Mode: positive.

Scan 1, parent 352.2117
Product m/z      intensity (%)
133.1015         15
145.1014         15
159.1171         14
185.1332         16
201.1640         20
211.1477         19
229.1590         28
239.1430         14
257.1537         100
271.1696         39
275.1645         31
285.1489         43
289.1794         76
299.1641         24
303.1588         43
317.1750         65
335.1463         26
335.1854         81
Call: Likely formula C19H26O5 ([M+NH4]+, ion C19H30NO5+). It comes off at 8.9 min.
Peaks: 335.1854 C19H27O5+ (loss of NH3); 317.1750 C19H25O4+ (loss of H2O + NH3); 285.1489 C18H21O3+ (loss of CH9NO2); 275.1645 C17H23O3+ (loss of C2H7NO2); 271.1696 C18H23O2+ (loss of CH7NO3); 257.1537 C17H21O2+ (loss of C2H9NO3); 239.1430 C17H19O+ (loss of C2H11NO4); 229.1590 C16H21O+ (loss of C3H9NO4); 201.1640 C15H21+ (loss of C4H9NO5); 185.1332 C14H17+ (loss of C5H13NO5); 159.1171 C12H15+ (loss of C7H15NO5)

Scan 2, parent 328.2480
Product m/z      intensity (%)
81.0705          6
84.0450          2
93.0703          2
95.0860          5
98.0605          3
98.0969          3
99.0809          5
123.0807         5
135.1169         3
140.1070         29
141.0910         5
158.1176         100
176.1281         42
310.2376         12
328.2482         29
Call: [M+H]+ of C18H33NO4; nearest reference CC(C)CC1NC(=O)CCCCCCCC(C)OC(=O)CC1O, or a close isomer. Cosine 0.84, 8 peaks. It comes off at 8.9 min.
Peaks: 328.2482 precursor; 176.1281 C8H18NO3+ (loss of C10H16O); 158.1176 C8H16NO2+ (loss of C10H18O2); 140.1070 C8H14NO+ (loss of C10H20O3); 135.1169 C10H15+ (loss of C8H19NO4); 123.0807 C8H11O+

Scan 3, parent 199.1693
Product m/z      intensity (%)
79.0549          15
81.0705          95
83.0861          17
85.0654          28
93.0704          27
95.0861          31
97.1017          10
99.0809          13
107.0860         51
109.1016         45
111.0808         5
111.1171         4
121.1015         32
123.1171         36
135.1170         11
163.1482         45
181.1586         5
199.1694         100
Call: Ion formula C12H23O2+; adduct and structure open. It comes off at 8.8 min.
Peaks: 199.1694 precursor; 181.1586 C12H21O+ (loss of H2O); 163.1482 C12H19+ (loss of 2 H2O); 135.1170 C10H15+ (loss of C2H8O2); 123.1171 C9H15+ (loss of C3H8O2); 121.1015 C9H13+ (loss of C3H10O2); 111.1171 C8H15+ (loss of C4H8O2); 111.0808 C7H11O+ (loss of C5H12O); 109.1016 C8H13+ (loss of C4H10O2); 107.0860 C8H11+ (loss of C4H12O2); 99.0809 C6H11O+ (loss of C6H12O); 97.1017 C7H13+ (loss of C5H10O2); 95.0861 C7H11+ (loss of C5H12O2); 93.0704 C7H9+ (loss of C5H14O2); 85.0654 C5H9O+ (loss of C7H14O); 83.0861 C6H11+ (loss of C6H12O2); 81.0705 C6H9+ (loss of C6H14O2); 79.0549 C6H7+ (loss of C6H16O2)

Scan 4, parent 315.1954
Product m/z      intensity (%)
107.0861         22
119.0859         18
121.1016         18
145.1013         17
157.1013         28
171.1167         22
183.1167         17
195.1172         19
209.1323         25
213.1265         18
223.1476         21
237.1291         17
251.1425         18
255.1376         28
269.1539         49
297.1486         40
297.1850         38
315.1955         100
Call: Ion formula C20H27O3+; adduct and structure open. It comes off at 9.0 min.
Peaks: 315.1955 precursor; 297.1850 C20H25O2+ (loss of H2O); 269.1539 C18H21O2+ (loss of C2H6O); 237.1291 C17H17O+ (loss of C3H10O2); 209.1323 C16H17+ (loss of C4H10O3); 195.1172 C15H15+ (loss of C5H12O3); 183.1167 C14H15+ (loss of C6H12O3); 171.1167 C13H15+ (loss of C7H12O3); 121.1016 C9H13+ (loss of C11H14O3); 119.0859 C9H11+ (loss of C11H16O3); 107.0861 C8H11+

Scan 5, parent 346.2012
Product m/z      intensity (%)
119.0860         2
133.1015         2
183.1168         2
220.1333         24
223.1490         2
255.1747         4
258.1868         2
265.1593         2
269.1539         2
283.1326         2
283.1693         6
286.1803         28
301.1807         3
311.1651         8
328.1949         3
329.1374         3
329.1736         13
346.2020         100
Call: Ion formula C20H28NO4+; adduct and structure open. It comes off at 9.0 min.
Peaks: 346.2020 precursor; 311.1651 C20H23O3+ (loss of H2O + NH3); 301.1807 C19H25O3+ (loss of CH3NO); 286.1803 C18H24NO2+ (loss of C2H4O2); 283.1693 C19H23O2+ (loss of CH5NO2); 269.1539 C18H21O2+ (loss of C2H7NO2); 265.1593 C19H21O+ (loss of CH7NO3); 258.1868 C17H24NO+ (loss of C3H4O3); 255.1747 C18H23O+ (loss of C2H5NO3); 223.1490 C17H19+ (loss of C3H9NO4); 220.1333 C13H18NO2+ (loss of C7H10O2); 183.1168 C14H15+ (loss of C6H13NO4); 119.0860 C9H11+

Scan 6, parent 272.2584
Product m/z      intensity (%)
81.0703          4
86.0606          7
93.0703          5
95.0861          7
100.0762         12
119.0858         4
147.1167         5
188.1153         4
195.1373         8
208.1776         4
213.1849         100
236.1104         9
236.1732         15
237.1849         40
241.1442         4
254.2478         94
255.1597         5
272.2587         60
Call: Ion formula C16H34NO2+; adduct and structure open. It comes off at 9.0 min.
Peaks: 272.2587 precursor; 254.2478 C16H32NO+ (loss of H2O); 213.1849 C13H25O2+ (loss of C3H9N); 147.1167 C11H15+ (loss of C5H19NO2); 100.0762 C5H10NO+ (loss of C11H24O); 95.0861 C7H11+ (loss of C9H23NO2); 93.0703 C7H9+ (loss of C9H25NO2); 86.0606 C4H8NO+ (loss of C12H26O); 81.0703 C6H9+ (loss of C10H25NO2)

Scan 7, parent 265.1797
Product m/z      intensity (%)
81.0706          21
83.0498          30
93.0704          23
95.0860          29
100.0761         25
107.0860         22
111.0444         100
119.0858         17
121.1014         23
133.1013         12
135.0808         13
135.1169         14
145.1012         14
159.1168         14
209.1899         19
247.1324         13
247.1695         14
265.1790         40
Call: Ion formula C16H25O3+; adduct and structure open. It comes off at 8.8 min.
Peaks: 265.1790 precursor; 247.1695 C16H23O2+ (loss of H2O); 209.1899 C14H25O+ (loss of C2O2); 159.1168 C12H15+ (loss of C4H10O3); 135.1169 C10H15+ (loss of C6H10O3); 135.0808 C9H11O+ (loss of C7H14O2); 121.1014 C9H13+ (loss of C7H12O3); 119.0858 C9H11+ (loss of C7H14O3); 111.0444 C6H7O2+ (loss of C10H18O); 107.0860 C8H11+ (loss of C8H14O3); 95.0860 C7H11+ (loss of C9H14O3); 93.0704 C7H9+ (loss of C9H16O3); 83.0498 C5H7O+ (loss of C11H18O2); 81.0706 C6H9+ (loss of C10H16O3)

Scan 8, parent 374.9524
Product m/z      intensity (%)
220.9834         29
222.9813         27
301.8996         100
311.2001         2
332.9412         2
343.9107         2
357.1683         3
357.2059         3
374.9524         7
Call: Unknown. It comes off at 8.9 min.

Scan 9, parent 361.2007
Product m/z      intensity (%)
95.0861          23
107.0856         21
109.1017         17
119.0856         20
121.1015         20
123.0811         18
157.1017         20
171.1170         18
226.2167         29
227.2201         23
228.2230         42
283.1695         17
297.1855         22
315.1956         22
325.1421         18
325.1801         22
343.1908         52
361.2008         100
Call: Ion formula C21H29O5+; adduct and structure open. It comes off at 9.0 min.
Peaks: 361.2008 precursor; 343.1908 C21H27O4+ (loss of H2O); 325.1801 C21H25O3+ (loss of 2 H2O); 315.1956 C20H27O3+ (loss of CH2O2); 297.1855 C20H25O2+ (loss of CH2O2 + H2O); 283.1695 C19H23O2+ (loss of C2H6O3); 171.1170 C13H15+ (loss of C8H14O5); 123.0811 C8H11O+; 121.1015 C9H13+; 119.0856 C9H11+; 109.1017 C8H13+; 107.0856 C8H11+; 95.0861 C7H11+

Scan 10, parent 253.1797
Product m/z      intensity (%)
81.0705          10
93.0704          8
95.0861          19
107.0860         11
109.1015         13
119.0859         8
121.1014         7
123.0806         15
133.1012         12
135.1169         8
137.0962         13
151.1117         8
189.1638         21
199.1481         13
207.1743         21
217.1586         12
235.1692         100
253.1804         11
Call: Ion formula C15H25O3+; adduct and structure open. It comes off at 8.9 min.
Peaks: 253.1804 precursor; 235.1692 C15H23O2+ (loss of H2O); 217.1586 C15H21O+ (loss of 2 H2O); 207.1743 C14H23O+ (loss of CH2O2); 199.1481 C15H19+ (loss of 3 H2O); 189.1638 C14H21+ (loss of CH2O2 + H2O); 151.1117 C10H15O+ (loss of C5H10O2); 137.0962 C9H13O+ (loss of C6H12O2); 135.1169 C10H15+ (loss of C5H10O3); 123.0806 C8H11O+ (loss of C7H14O2); 121.1014 C9H13+ (loss of C6H12O3); 119.0859 C9H11+ (loss of C6H14O3); 109.1015 C8H13+ (loss of C7H12O3); 107.0860 C8H11+ (loss of C7H14O3); 95.0861 C7H11+ (loss of C8H14O3); 93.0704 C7H9+ (loss of C8H16O3); 81.0705 C6H9+ (loss of C9H16O3)

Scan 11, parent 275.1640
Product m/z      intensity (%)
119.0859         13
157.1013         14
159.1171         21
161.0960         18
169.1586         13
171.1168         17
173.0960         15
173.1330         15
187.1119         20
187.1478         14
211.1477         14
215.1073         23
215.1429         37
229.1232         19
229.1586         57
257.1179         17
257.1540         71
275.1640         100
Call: Ion formula C17H23O3+; adduct and structure open. It comes off at 8.9 min.
Peaks: 275.1640 precursor; 257.1540 C17H21O2+ (loss of H2O); 229.1586 C16H21O+ (loss of CH2O2); 229.1232 C15H17O2+ (loss of C2H6O); 215.1429 C15H19O+ (loss of C2H4O2); 215.1073 C14H15O2+ (loss of C3H8O); 187.1119 C13H15O+ (loss of C4H8O2); 173.1330 C13H17+ (loss of C4H6O3); 171.1168 C13H15+ (loss of C4H8O3); 161.0960 C11H13O+ (loss of C6H10O2); 159.1171 C12H15+ (loss of C5H8O3); 119.0859 C9H11+ (loss of C8H12O3)

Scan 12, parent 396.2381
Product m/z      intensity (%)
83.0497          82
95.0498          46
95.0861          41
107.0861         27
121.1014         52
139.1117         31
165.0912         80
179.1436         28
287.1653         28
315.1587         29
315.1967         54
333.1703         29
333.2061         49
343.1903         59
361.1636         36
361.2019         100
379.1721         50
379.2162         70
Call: Likely formula C21H30O6 ([M+NH4]+, ion C21H34NO6+). It comes off at 8.8 min.
Peaks: 361.2019 C21H29O5+ (loss of H2O + NH3); 343.1903 C21H27O4+ (loss of 2 H2O + NH3); 333.2061 C20H29O4+ (loss of CH5NO2); 333.1703 C19H25O5+ (loss of C2H9NO); 315.1967 C20H27O3+ (loss of CH7NO3); 287.1653 C18H23O3+ (loss of C3H11NO3); 179.1436 C12H19O+; 165.0912 C10H13O2+; 139.1117 C9H15O+; 121.1014 C9H13+; 107.0861 C8H11+; 95.0861 C7H11+; 95.0498 C6H7O+; 83.0497 C5H7O+

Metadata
Source given for the study: environmental samples
Instrument: Q Exactive
Study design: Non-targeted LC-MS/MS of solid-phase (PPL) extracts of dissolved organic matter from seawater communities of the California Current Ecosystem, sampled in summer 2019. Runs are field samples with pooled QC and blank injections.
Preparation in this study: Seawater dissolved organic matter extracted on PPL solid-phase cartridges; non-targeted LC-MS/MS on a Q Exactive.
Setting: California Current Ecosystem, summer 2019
Extract: PPL solid-phase extraction
Material: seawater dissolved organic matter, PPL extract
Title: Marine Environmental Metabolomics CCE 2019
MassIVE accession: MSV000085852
